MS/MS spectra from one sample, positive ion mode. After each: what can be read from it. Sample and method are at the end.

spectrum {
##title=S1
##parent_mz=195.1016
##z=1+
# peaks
137.0599|100 [C8H9O2+ (loss of C3H6O)] 95.0492|57 [C6H7O+]
177.1276|52 159.1171|42
135.0806|34 [C9H11O+ (loss of C2H4O2)] 153.0912|31 [C9H13O2+ (loss of C2H2O)]
195.1012|19 [C11H15O3+ precursor] 107.0856|17 [C8H11+ (loss of C3H4O3)]
93.0700|16 [C7H9+] 109.0650|15 [C7H9O+ (loss of C4H6O2)]
149.0964|15 [C10H13O+ (loss of CH2O2)] 149.1328|14
95.0856|12 [C7H11+] 119.0857|11 [C9H11+ (loss of C2H4O3)]
121.0650|11 [C8H9O+ (loss of C3H6O2)] 177.0914|11 [C11H13O2+ (loss of H2O)]
81.0701|11 [C6H9+] 135.1168|9
}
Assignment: Likely formula C11H14O3 ([M+H]+, ion C11H15O3+). Estimated probability 0.92. tR 5.7 min.

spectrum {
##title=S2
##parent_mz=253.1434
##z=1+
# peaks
235.1331|100 [C14H19O3+ (loss of H2O)] 217.1226|91 [C14H17O2+ (loss of 2 H2O)]
175.1119|86 [C12H15O+ (loss of C2H6O3)] 159.0806|70 [C11H11O+ (loss of C3H10O3)]
109.0649|60 [C7H9O+] 99.0441|60 [C5H7O2+]
193.1225|44 [C12H17O2+ (loss of C2H4O2)] 107.0856|43 [C8H11+]
135.0805|36 [C9H11O+] 137.0962|34 [C9H13O+]
177.0910|34 [C11H13O2+ (loss of C3H8O2)] 189.1276|33 [C13H17O+ (loss of CH2O2 + H2O)]
199.1119|31 [C14H15O+ (loss of 3 H2O)] 253.1443|31 [C14H21O4+ precursor]
235.1685|30 133.1012|29 [C10H13+]
95.0856|27 [C7H11+] 147.1169|27 [C11H15+]
}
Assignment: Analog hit: artemisinin | CC1CCC2C(C)C(=O)OC3OC4(C)CCC1C32OO4 | [M+H-H2O]+ | delta -12.0000 | -C. Ion formula C14H21O4+. The formula is firmer than the structure. tR 5.8 min.

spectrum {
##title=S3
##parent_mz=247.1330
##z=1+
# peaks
113.0598|100 [C6H9O2+] 124.0871|29
247.1330|20 [C15H19O3+ precursor] 131.0704|9 [C6H11O3+]
124.1203|9 229.1224|8 [C15H17O2+ (loss of H2O)]
187.1119|7 [C13H15O+ (loss of C2H4O2)] 109.0649|6 [C7H9O+]
201.1274|6 [C14H17O+ (loss of CH2O2)] 205.1222|5 [C13H17O2+ (loss of C2H2O)]
108.0890|5 189.0909|5 [C12H13O2+ (loss of C3H6O)]
159.1169|4 [C12H15+ (loss of C3H4O3)] 107.0857|4 [C8H11+]
145.1012|4 147.0807|4
123.1171|4 143.0855|3
}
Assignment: Composition C15H19O3+; not identified further. Estimated probability 1.00. tR 6.1 min.

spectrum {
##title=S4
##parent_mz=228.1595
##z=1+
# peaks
175.1118|100 [C12H15O+ (loss of 2 H2O + NH3)] 193.1225|53 [C12H17O2+ (loss of H2O + NH3)]
133.1012|48 [C10H13+ (loss of C2H9NO3)] 211.1330|43 [C12H19O3+ (loss of NH3)]
151.1118|35 157.1013|20 [C12H13+ (loss of H9NO3)]
147.1169|18 [C11H15+ (loss of CH7NO3)] 85.0649|9
131.0856|9 [C10H11+ (loss of C2H11NO3)] 105.0699|8 [C8H9+]
182.1904|7 91.0542|6 [C7H7+]
165.1277|3 [C11H17O+ (loss of CH5NO2)] 107.0855|2 [C8H11+]
}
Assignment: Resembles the [M+NH4]+ spectrum of Isolactarorufin (CC1(C)CC2C(C1)C(C)(O)C13CC1(COC3=O)C2O, m/z 284.1856); the precursor differs by -C3H4O. That gives C12H18O3 ([M+NH4]+). The scaffold is a hypothesis. tR 6.2 min.

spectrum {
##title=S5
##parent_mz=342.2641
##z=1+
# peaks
342.2644|100 [C19H36NO4+ precursor] 123.1169|24 [C9H15+]
140.1435|15 [C9H18N+] 81.0701|11 [C6H9+]
307.1541|8 84.0810|5 [C5H10N+]
289.1436|5 325.1646|4
95.0856|3 [C7H11+] 141.0547|3 [C7H9O3+]
95.0493|3 [C6H7O+] 261.1487|3
289.1801|3 307.1907|3
279.1594|2 99.0442|2 [C5H7O2+]
151.0755|2 [C9H11O2+] 203.1280|2 [C10H19O4+]
}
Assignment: Composition C19H36NO4+; not identified further. Likely class: Fatty Acyls. Estimated probability 1.00. tR 6.2 min.

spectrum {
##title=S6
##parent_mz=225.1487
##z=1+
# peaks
225.1487|100 [C13H21O3+ precursor] 207.1382|96 [C13H19O2+ (loss of H2O)]
111.0805|75 [C7H11O+] 165.0912|41 [C10H13O2+ (loss of C3H8O)]
179.1432|39 [C12H19O+ (loss of CH2O2)] 139.0755|39 [C8H11O2+ (loss of C5H10O)]
189.1275|29 [C13H17O+ (loss of 2 H2O)] 99.0441|23 [C5H7O2+]
127.0755|22 [C7H11O2+ (loss of C6H10O)] 123.0805|21
119.0856|20 [C9H11+] 207.1024|19
147.1169|18 [C11H15+ (loss of C2H6O3)] 161.1326|17
147.0805|16 [C10H11O+ (loss of C3H10O2)] 107.0857|15 [C8H11+]
165.1277|15 [C11H17O+ (loss of C2H4O2)] 149.0964|15 [C10H13O+ (loss of C3H8O2)]
}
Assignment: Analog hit: 2-(6-hydroxy-6-methyloctyl)-2H-furan-5-one | CCC(C)(O)CCCCCC1C=CC(=O)O1 | [M+H-H2O]+ | delta +15.9949 | +O. Ion formula C13H21O3+. The scaffold is a hypothesis. tR 6.2 min.

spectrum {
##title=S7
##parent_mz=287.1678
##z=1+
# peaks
287.1680|100 [C15H27O3S+ precursor] 109.1013|77 [C8H13+]
269.1573|73 [C15H25O2S+ (loss of H2O)] 149.1327|45 [C11H17+]
107.0857|42 [C8H11+] 147.1170|35 [C11H15+]
121.1013|32 89.0598|27
91.0213|23 [C3H7OS+] 95.0856|19 [C7H11+]
201.1638|19 [C15H21+ (loss of H6O3S)] 123.1170|18 [C9H15+]
119.0857|17 [C9H11+] 251.1461|15 [C15H23OS+ (loss of 2 H2O)]
159.1170|15 [C12H15+] 135.1170|15 [C10H15+]
93.0700|15 [C7H9+] 219.1750|14 [C15H23O+ (loss of H4O2S)]
}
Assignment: The ion is best explained as C15H27O3S+. tR 6.3 min.

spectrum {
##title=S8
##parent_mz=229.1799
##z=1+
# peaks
107.0856|100 [C8H11+] 175.1483|68 [C13H19+ (loss of 3 H2O)]
193.1589|61 [C13H21O+ (loss of 2 H2O)] 105.0700|55 [C8H9+]
135.1169|29 [C10H15+ (loss of C3H10O3)] 133.1013|24 [C10H13+ (loss of C3H12O3)]
211.1694|22 [C13H23O2+ (loss of H2O)] 119.0857|19 [C9H11+]
95.0856|15 [C7H11+] 81.0701|13 [C6H9+]
93.0699|11 [C7H9+] 109.1013|10 [C8H13+]
95.0493|9 [C6H7O+] 151.1119|8 [C10H15O+ (loss of C3H10O2)]
125.0963|8 [C8H13O+] 147.1172|8 [C11H15+ (loss of C2H10O3)]
87.0806|7 [C5H11O+] 121.1012|7
}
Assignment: Likely formula C13H24O3 ([M+H]+, ion C13H25O3+). Estimated probability 0.97. tR 6.4 min.

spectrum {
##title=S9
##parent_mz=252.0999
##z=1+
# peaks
175.0522|100 [C8H12ClO2+ (loss of C2H7NO2)] 147.0573|70 [C7H12ClO+]
93.0700|37 [C7H9+] 235.0735|35 [C10H16ClO4+ (loss of NH3)]
170.1258|25 121.0649|25 [C8H9O+]
234.1575|24 134.1047|16
139.0754|15 [C8H11O2+] 169.1225|14 [C10H17O2+ (loss of H2ClNO2)]
111.0806|13 [C7H11O+] 216.1469|13
94.0733|13 176.1152|12
152.1154|12 133.1012|12 [C10H13+]
119.0857|11 [C9H11+] 99.0441|10 [C5H7O2+]
}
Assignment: Likely formula C10H15ClO4 ([M+NH4]+, ion C10H19ClNO4+). Estimated probability 0.95. tR 6.5 min.

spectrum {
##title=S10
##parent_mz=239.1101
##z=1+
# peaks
172.1248|100 [C13H16+•] 177.0734|49 [C11H13S+ (loss of C2H6O2)]
221.0996|48 [C13H17OS+ (loss of H2O)] 221.1537|35
239.1097|15 [C13H19O2S+ precursor] 157.1014|14 [C12H13+ (loss of CH6O2S)]
179.1067|13 [C11H15O2+ (loss of C2H4S)] 111.0806|11 [C7H11O+]
151.0756|11 [C9H11O2+ (loss of C4H8S)] 188.1198|10 [C13H16O+•]
123.0805|10 162.0499|9
167.0527|8 [C9H11OS+ (loss of C4H8O)] 161.0964|8 [C11H13O+ (loss of C2H6OS)]
203.1433|8 221.1181|7
163.0756|7 [C10H11O2+ (loss of C3H8S)] 165.0370|7 [C9H9OS+ (loss of C4H10O)]
}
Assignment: Composition C13H19O2S+; not identified further. Estimated probability 0.97. tR 6.7 min.

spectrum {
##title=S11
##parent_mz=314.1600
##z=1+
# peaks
279.1230|100 [C15H19O5+ (loss of H2O + NH3)] 297.1335|54 [C15H21O6+ (loss of NH3)]
251.1278|41 [C14H19O4+ (loss of CH5NO2)] 137.0598|30 [C8H9O2+]
183.1018|25 [C10H15O3+] 279.1587|24
209.1174|23 [C12H17O3+] 99.0441|20 [C5H7O2+]
297.1695|17 165.0912|17 [C10H13O2+]
153.0911|16 [C9H13O2+] 261.1125|15 [C15H17O4+ (loss of 2 H2O + NH3)]
314.1611|15 [C15H24NO6+ precursor] 125.0598|14 [C7H9O2+]
191.1068|13 [C12H15O2+] 237.1124|13 [C13H17O4+ (loss of C2H7NO2)]
261.1488|12 167.1069|12 [C10H15O2+]
}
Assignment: Likely formula C15H20O6 ([M+NH4]+, ion C15H24NO6+). Estimated probability 1.00. tR 6.8 min.

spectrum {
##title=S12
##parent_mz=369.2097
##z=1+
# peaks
279.1417|100 [C16H23O2S+ (loss of C4H10O2)] 369.2096|68 [C20H33O4S+ precursor]
293.1573|65 [C17H25O2S+ (loss of C3H8O2)] 229.1590|29 [C16H21O+]
205.1048|23 [C13H17S+] 177.0737|16 [C11H13S+]
351.1993|16 [C20H31O3S+ (loss of H2O)] 163.0579|14 [C10H11S+]
333.1902|12 191.0892|11 [C12H15S+]
99.0442|10 [C5H7O2+] 109.0648|10 [C7H9O+]
107.0855|10 [C8H11+] 204.0965|9
85.0649|9 [C5H9O+] 159.1169|8 [C12H15+]
123.0805|8 93.0700|8 [C7H9+]
}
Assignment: Formula only (level 4): ion C20H33O4S+; adduct uncertain. tR 6.8 min.

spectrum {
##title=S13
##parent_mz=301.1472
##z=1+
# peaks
301.1475|100 [C15H25O4S+ precursor] 97.0649|16 [C6H9O+]
77.0058|16 [C2H5OS+] 149.0963|14 [C10H13O+]
107.0857|11 [C8H11+] 93.0700|11 [C7H9+]
95.0856|10 [C7H11+] 109.0650|10 [C7H9O+]
121.1013|10 95.0492|10 [C6H7O+]
81.0702|8 [C6H9+] 111.0805|8 [C7H11O+]
147.1170|7 [C11H15+] 145.1015|7 [C11H13+]
79.0545|7 [C6H7+] 119.0857|7 [C9H11+]
283.1369|7 [C15H23O3S+ (loss of H2O)] 99.0442|7 [C5H7O2+]
}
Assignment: Formula only (level 4): ion C15H25O4S+; adduct uncertain. tR 6.8 min.

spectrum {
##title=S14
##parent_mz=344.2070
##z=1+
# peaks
249.1488|100 [C15H21O3+ (loss of C2H9NO3)] 99.0441|55 [C5H7O2+]
267.1593|39 [C15H23O4+ (loss of C2H7NO2)] 231.1382|38 [C15H19O2+]
309.1697|32 [C17H25O5+ (loss of H2O + NH3)] 189.1276|25 [C13H17O+]
327.1804|21 [C17H27O6+ (loss of NH3)] 123.0807|21
109.0650|21 [C7H9O+] 191.1069|20
167.1069|20 [C10H15O2+] 153.0911|18 [C9H13O2+]
173.0962|16 [C12H13O+] 183.1019|16 [C10H15O3+]
135.0805|16 [C9H11O+] 207.1382|15 [C13H19O2+]
213.1279|14 [C15H17O+] 141.0911|14 [C8H13O2+]
}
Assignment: Likely formula C17H26O6 ([M+NH4]+, ion C17H30NO6+). Estimated probability 0.95. tR 6.9 min.

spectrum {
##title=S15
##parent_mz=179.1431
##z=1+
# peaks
179.1430|100 [C12H19O+ precursor] 137.0962|40 [C9H13O+ (loss of C3H6)]
121.1012|28 123.0805|26
161.1327|26 [C12H17+ (loss of H2O)] 95.0856|23 [C7H11+ (loss of C5H8O)]
109.1013|15 [C8H13+ (loss of C4H6O)] 119.0856|15 [C9H11+ (loss of C3H8O)]
133.1013|11 [C10H13+ (loss of C2H6O)] 107.0856|7 [C8H11+ (loss of C4H8O)]
105.0700|7 [C8H9+ (loss of C4H10O)] 93.0700|5 [C7H9+ (loss of C5H10O)]
109.0648|5 [C7H9O+ (loss of C5H10)] 81.0701|5 [C6H9+ (loss of C6H10O)]
161.0964|4 106.0369|4
105.0336|3 137.1322|2 [C10H17+ (loss of C2H2O)]
}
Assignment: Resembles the [M+H-2H2O]+ spectrum of 10-Hydroxydecanoic acid (O=C(O)CCCCCCCCCO, m/z 153.1274); the precursor differs by +C2H2. That gives C12H19O+. Most simply C2H2 more (two carbons and a double bond), position undetermined. The formula is firmer than the structure. tR 6.9 min.

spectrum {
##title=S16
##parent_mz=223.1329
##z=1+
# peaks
223.1332|100 [C13H19O3+ precursor] 97.0649|57 [C6H9O+]
205.1225|32 [C13H17O2+ (loss of H2O)] 177.1275|17 [C12H17O+ (loss of CH2O2)]
163.1119|16 [C11H15O+ (loss of C2H4O2)] 145.1013|15 [C11H13+ (loss of C2H6O3)]
147.1170|14 [C11H15+ (loss of C2H4O3)] 159.1171|14 [C12H15+ (loss of CH2O2 + H2O)]
99.0441|12 [C5H7O2+] 107.0856|12 [C8H11+]
95.0492|10 [C6H7O+] 121.1013|10
123.0804|10 165.0912|10 [C10H13O2+ (loss of C3H6O)]
105.0700|9 [C8H9+] 95.0856|9 [C7H11+]
119.0856|9 [C9H11+] 109.0649|8 [C7H9O+]
}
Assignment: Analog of 1,2-Dihydro-alpha-santonin (CC1=C2C3OC(=O)C(C)C3CCC2(C)CCC1=O); mass difference -26.0157, -C2H2. Likely C13H18O3, observed as [M+H]+. Treat the relationship as a lead only. tR 6.9 min.

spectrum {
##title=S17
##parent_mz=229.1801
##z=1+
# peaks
193.1588|100 [C13H21O+ (loss of 2 H2O)] 107.0856|94 [C8H11+]
211.1694|88 [C13H23O2+ (loss of H2O)] 147.1169|60 [C11H15+ (loss of C2H10O3)]
171.0806|37 121.1013|35
139.1119|35 [C9H15O+ (loss of C4H10O2)] 123.1169|31 [C9H15+]
165.1275|27 [C11H17O+ (loss of C2H8O2)] 95.0856|25 [C7H11+]
81.0701|23 [C6H9+] 175.1482|22 [C13H19+ (loss of 3 H2O)]
109.1013|22 [C8H13+] 105.0700|21 [C8H9+]
187.1118|20 175.1120|17
119.0857|17 [C9H11+] 149.1327|17 [C11H17+ (loss of C2H8O3)]
}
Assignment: Likely formula C13H24O3 ([M+H]+, ion C13H25O3+). Estimated probability 0.93. tR 7.0 min.

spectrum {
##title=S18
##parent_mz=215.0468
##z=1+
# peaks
175.0155|100 [C6H8O4P+ (loss of C3H4)] 187.0156|91 [C7H8O4P+ (loss of C2H4)]
215.0470|67 [C9H12O4P+ precursor] 95.0856|39 [C7H11+]
161.1327|33 119.0857|30 [C9H11+ (loss of HO4P)]
161.0963|28 81.0701|22 [C6H9+]
179.1431|22 107.0856|21 [C8H11+]
117.0698|19 [C9H9+ (loss of H3PO4)] 115.0542|19 [C9H7+ (loss of H5O4P)]
133.1012|16 197.1327|15
105.0701|15 [C8H9+] 205.0263|13
157.1013|11 137.0964|11
}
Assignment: Likely formula C9H11O4P ([M+H]+, ion C9H12O4P+). Estimated probability 0.91. tR 7.2 min.

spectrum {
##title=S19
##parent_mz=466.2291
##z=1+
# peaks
155.0704|100 [C8H11O3+] 87.0441|68 [C4H7O2+]
259.1177|37 [C12H19O6+] 173.0810|34 [C8H13O4+]
90.0914|23 149.0961|19 [C10H13O+]
191.0923|19 [C8H15O5+] 338.2689|19
105.0547|15 [C4H9O3+] 107.0857|15 [C8H11+]
277.1275|14 [C12H21O7+] 103.0753|14 [C5H11O2+]
431.2079|13 131.0853|12 [C10H11+]
99.0441|11 [C5H7O2+] 109.0650|11 [C7H9O+]
135.0809|9 [C9H11O+] 95.0494|9 [C6H7O+]
}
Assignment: Composition C20H36NO11+; not identified further. Estimated probability 1.00. tR 7.4 min.

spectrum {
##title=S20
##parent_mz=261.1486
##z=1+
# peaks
261.1484|100 [C16H21O3+ precursor] 179.1068|63 [C11H15O2+ (loss of C5H6O)]
133.1013|59 [C10H13+] 243.1381|40 [C16H19O2+ (loss of H2O)]
107.0856|38 [C8H11+] 161.0961|36 [C11H13O+]
149.0963|35 [C10H13O+] 165.0911|31 [C10H13O2+ (loss of C6H8O)]
123.0805|25 131.0856|25 [C10H11+]
119.0856|24 [C9H11+] 211.1325|23 [C12H19O3+ (loss of C4H2)]
105.0700|22 [C8H9+] 95.0492|22 [C6H7O+]
201.0906|21 [C13H13O2+ (loss of C3H8O)] 137.0599|20 [C8H9O2+]
99.0441|20 [C5H7O2+] 201.1275|20 [C14H17O+ (loss of C2H4O2)]
}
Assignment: Composition C16H21O3+; not identified further. Estimated probability 1.00. tR 7.4 min.

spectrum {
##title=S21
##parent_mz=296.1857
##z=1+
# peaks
261.1488|100 [C16H21O3+ (loss of H2O + NH3)] 183.1018|42 [C10H15O3+]
279.1593|36 [C16H23O4+ (loss of NH3)] 165.0912|32 [C10H13O2+]
243.1383|23 [C16H19O2+ (loss of 2 H2O + NH3)] 133.1013|19 [C10H13+]
123.0805|8 147.0805|7 [C10H11O+]
219.1381|6 [C14H19O2+ (loss of C2H7NO2)] 225.1277|6 [C16H17O+ (loss of H9NO3)]
215.1434|5 [C15H19O+ (loss of CH7NO3)] 101.0599|5 [C5H9O2+]
201.1275|4 [C14H17O+ (loss of C2H9NO3)] 201.0910|4 [C13H13O2+ (loss of C3H13NO2)]
137.0962|4 135.0805|4
173.0965|4 119.0856|3
}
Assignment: Likely formula C16H22O4 ([M+NH4]+, ion C16H26NO4+). Estimated probability 0.99. tR 7.6 min.

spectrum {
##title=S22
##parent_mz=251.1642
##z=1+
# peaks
233.1539|100 [C15H21O2+ (loss of H2O)] 251.1648|89 [C15H23O3+ precursor]
127.0755|41 [C7H11O2+] 153.0912|38 [C9H13O2+ (loss of C6H10O)]
175.1119|38 [C12H15O+ (loss of C3H8O2)] 123.0806|35
215.1434|32 [C15H19O+ (loss of 2 H2O)] 173.1328|32 [C13H17+ (loss of C2H6O3)]
191.1432|29 [C13H19O+ (loss of C2H4O2)] 145.1013|27 [C11H13+]
109.0649|26 [C7H9O+] 133.1012|25 [C10H13+]
99.0442|25 [C5H7O2+] 159.1171|23 [C12H15+ (loss of C3H8O3)]
107.0856|22 [C8H11+] 95.0857|22 [C7H11+]
147.1170|21 [C11H15+] 119.0857|21 [C9H11+]
}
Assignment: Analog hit: 7-methylidene-10-oxo-4-propan-2-ylundec-5-enoic acid | C=C(C=CC(CCC(=O)O)C(C)C)CCC(C)=O | [M+H]+ | delta -2.0157 | -H2. Ion C15H23O3+, neutral C15H22O3. Treat the relationship as a lead only. tR 7.6 min.

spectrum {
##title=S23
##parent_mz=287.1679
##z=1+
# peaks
287.1678|100 [C15H27O3S+ precursor] 147.1170|79 [C11H15+]
269.1570|71 [C15H25O2S+ (loss of H2O)] 149.1327|45 [C11H17+]
215.1100|44 [C11H19O2S+ (loss of C4H8O)] 121.1013|42
197.0997|39 [C11H17OS+ (loss of C4H10O2)] 107.0856|33 [C8H11+]
95.0856|32 [C7H11+] 201.1639|29 [C15H21+ (loss of H6O3S)]
109.1013|24 [C8H13+] 103.0213|23 [C4H7OS+]
121.0318|22 [C4H9O2S+] 119.0857|22 [C9H11+]
93.0700|22 [C7H9+] 105.0700|21 [C8H9+]
133.1014|20 [C10H13+] 135.1168|20 [C10H15+]
}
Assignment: The ion is best explained as C15H27O3S+. tR 7.6 min.

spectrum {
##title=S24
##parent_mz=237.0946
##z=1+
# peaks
237.0943|100 [C13H17O2S+ precursor] 176.0656|71 [C11H12S+•]
191.0893|61 [C12H15S+ (loss of CH2O2)] 105.0336|41 [C7H5O+]
219.0840|33 [C13H15OS+ (loss of H2O)] 163.0754|31 [C10H11O2+ (loss of C3H6S)]
219.1385|17 135.1169|17 [C10H15+]
188.1197|16 [C13H16O+•] 177.0372|16 [C10H9OS+ (loss of C3H8O)]
157.1015|16 [C12H13+ (loss of CH4O2S)] 121.1012|15
151.1119|14 [C10H15O+ (loss of C3H2OS)] 107.0856|13 [C8H11+]
109.0649|13 [C7H9O+] 163.0578|12 [C10H11S+ (loss of C3H6O2)]
219.1742|12 123.0805|12
}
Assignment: Composition C13H17O2S+; not identified further. Estimated probability 0.98. tR 7.9 min.

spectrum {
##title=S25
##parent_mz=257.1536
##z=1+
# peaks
257.1543|100 [C17H21O2+ precursor] 215.1433|78 [C15H19O+ (loss of C2H2O)]
115.0755|39 [C6H11O2+] 213.1275|29 [C15H17O+ (loss of C2H4O)]
229.1224|19 [C15H17O2+ (loss of C2H4)] 239.1428|18 [C17H19O+ (loss of H2O)]
211.1122|17 [C15H15O+ (loss of C2H6O)] 109.1012|11 [C8H13+]
239.1646|11 187.1119|11 [C13H15O+ (loss of C4H6O)]
135.1171|10 [C10H15+] 147.1171|10 [C11H15+]
95.0856|10 [C7H11+] 199.1118|10 [C14H15O+ (loss of C3H6O)]
121.1012|10 107.0856|9 [C8H11+]
171.1171|9 [C13H15+ (loss of C4H6O2)] 97.0649|9 [C6H9O+]
}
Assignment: Composition C17H21O2+; not identified further. Estimated probability 0.99. tR 7.9 min.

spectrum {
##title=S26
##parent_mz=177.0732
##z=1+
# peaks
177.0734|100 [C11H13S+ precursor] 162.0500|41 [C10H10S+•]
159.0806|23 131.0857|10 [C10H11+ (loss of CH2S)]
159.1169|6 149.0961|5
133.1014|3 [C10H13+ (loss of CS)] 121.0647|3
107.0858|3 [C8H11+ (loss of C3H2S)] 135.0805|3
119.0855|3 [C9H11+ (loss of C2H2S)] 135.1171|3
121.1012|3 117.0701|3 [C9H9+ (loss of C2H4S)]
161.0417|3 [C10H9S+ (loss of CH4)] 105.0696|3 [C8H9+ (loss of C3H4S)]
91.0544|3 [C7H7+ (loss of C4H6S)] 144.0936|2
}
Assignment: Composition C11H13S+; not identified further. Possibly formed in the source. Estimated probability 0.97. tR 8.0 min.

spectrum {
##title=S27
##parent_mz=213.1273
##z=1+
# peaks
213.1280|100 [C15H17O+ precursor] 171.0804|18 [C12H11O+ (loss of C3H6)]
195.1380|14 135.1168|14
107.0855|13 [C8H11+] 198.1040|11 [C14H14O+•]
88.0757|11 81.0701|10 [C6H9+]
95.0857|9 [C7H11+] 121.0651|9 [C8H9O+ (loss of C7H8)]
121.1013|9 93.0701|8 [C7H9+]
177.1274|7 111.0805|7 [C7H11O+]
185.0965|7 [C13H13O+ (loss of C2H4)] 149.1327|7
153.0913|7 185.1323|6 [C14H17+ (loss of CO)]
}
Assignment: Composition C15H17O+; not identified further. Estimated probability 1.00. tR 8.0 min.

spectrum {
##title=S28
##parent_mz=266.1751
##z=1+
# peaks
173.0962|100 [C12H13O+ (loss of C3H11NO2)] 231.1381|68 [C15H19O2+ (loss of H2O + NH3)]
213.1275|36 [C15H17O+ (loss of 2 H2O + NH3)] 249.1489|8 [C15H21O3+ (loss of NH3)]
117.0911|8 [C6H13O2+] 161.0962|4
203.1431|3 173.1532|3
122.1047|3 225.1122|3
85.0649|3 185.1325|3
121.1013|3 249.2060|2
165.0531|2 145.1012|2
248.1747|2 171.0804|2
}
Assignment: Likely formula C15H20O3 ([M+NH4]+, ion C15H24NO3+). Estimated probability 0.95. tR 8.0 min.
Ranked candidates for C15H20O3 [M+NH4]+: CC(=O)CCCc1cc2c(cc1C)C(C)C(O)O2: 0.14; not listed: 0.86

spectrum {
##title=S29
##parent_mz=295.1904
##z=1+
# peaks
219.1382|100 [C14H19O2+ (loss of C3H8O2)] 125.0598|97 [C7H9O2+]
259.1697|76 [C17H23O2+ (loss of 2 H2O)] 201.1274|73 [C14H17O+ (loss of C3H10O3)]
205.1223|70 [C13H17O2+ (loss of C4H10O2)] 159.1170|70 [C12H15+]
177.1274|64 [C12H17O+] 153.0548|63
189.1276|50 [C13H17O+] 163.1118|49 [C11H15O+]
277.1801|49 [C17H25O3+ (loss of H2O)] 217.1588|48 [C15H21O+ (loss of C2H6O3)]
99.0442|46 [C5H7O2+] 95.0856|44 [C7H11+]
187.1118|42 295.1904|42 [C17H27O4+ precursor]
173.1327|41 [C13H17+] 191.1431|41 [C13H19O+]
}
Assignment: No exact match. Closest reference: artemisinin, CC1CCC2C(C)C(=O)OC3OC4(C)CCC1C32OO4 ([M+H-H2O]+ 265.1434), shifted by +30.0470 (+C2H6). Ion formula C17H27O4+. The link is tentative. tR 8.0 min.

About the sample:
Source given for the study: environmental samples
Acquired on: Q Exactive
Study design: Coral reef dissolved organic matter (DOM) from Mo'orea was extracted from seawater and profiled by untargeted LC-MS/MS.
Setting: coral reef, Mo'orea
Material: seawater DOM (PPL extract)
Method: Q Exactive LC-MS/MS, PPL extract
Title: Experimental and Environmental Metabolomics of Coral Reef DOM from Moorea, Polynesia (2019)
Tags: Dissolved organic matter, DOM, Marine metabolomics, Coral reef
